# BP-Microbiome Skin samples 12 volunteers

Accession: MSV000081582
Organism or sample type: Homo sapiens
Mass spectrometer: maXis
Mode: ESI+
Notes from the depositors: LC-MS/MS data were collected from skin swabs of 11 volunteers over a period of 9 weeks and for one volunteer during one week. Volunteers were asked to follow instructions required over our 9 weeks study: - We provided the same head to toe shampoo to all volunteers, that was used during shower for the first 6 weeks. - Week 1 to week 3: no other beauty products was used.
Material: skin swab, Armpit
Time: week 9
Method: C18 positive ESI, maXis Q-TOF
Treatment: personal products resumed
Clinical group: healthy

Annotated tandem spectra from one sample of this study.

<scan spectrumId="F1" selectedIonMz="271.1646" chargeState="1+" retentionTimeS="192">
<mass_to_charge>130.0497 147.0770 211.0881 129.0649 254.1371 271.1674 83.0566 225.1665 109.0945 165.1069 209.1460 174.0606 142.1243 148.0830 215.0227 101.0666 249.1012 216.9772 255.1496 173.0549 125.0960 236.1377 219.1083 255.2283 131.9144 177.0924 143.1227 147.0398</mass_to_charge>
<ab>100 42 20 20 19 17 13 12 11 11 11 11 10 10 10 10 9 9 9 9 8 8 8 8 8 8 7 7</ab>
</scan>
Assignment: Likely formula C13H22N2O4 ([M+H]+, ion C13H23N2O4+).

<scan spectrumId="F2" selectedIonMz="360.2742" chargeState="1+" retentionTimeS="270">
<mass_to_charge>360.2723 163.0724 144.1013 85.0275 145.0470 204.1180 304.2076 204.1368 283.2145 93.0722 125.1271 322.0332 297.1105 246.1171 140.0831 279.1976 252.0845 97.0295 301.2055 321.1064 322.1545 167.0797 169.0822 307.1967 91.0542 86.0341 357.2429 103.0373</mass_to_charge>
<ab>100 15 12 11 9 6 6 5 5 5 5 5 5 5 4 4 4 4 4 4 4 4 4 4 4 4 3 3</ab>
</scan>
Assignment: Lipid: CAR 12:0;O (C19H37NO5, [M+H]+). The places of the oxygens and of any double bond are not determined.

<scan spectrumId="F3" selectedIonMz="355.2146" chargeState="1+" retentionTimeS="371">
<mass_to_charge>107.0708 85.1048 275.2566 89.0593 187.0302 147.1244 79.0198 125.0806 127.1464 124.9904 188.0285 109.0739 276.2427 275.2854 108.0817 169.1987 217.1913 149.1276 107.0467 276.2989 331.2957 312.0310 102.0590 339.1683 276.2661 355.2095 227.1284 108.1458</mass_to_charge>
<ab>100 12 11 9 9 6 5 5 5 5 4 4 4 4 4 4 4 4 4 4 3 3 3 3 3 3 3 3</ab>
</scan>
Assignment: Composition C16H35O6S+; not identified further. Another ion of the same compound would help confirm this.

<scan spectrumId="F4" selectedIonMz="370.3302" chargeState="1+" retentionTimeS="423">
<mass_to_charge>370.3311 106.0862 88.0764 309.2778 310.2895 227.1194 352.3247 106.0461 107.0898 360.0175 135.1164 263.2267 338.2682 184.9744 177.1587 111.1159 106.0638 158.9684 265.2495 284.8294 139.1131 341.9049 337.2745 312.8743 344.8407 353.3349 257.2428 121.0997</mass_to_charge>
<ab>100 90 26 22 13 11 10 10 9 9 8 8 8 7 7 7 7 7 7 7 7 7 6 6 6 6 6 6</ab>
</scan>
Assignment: Composition C22H44NO3+; not identified further.
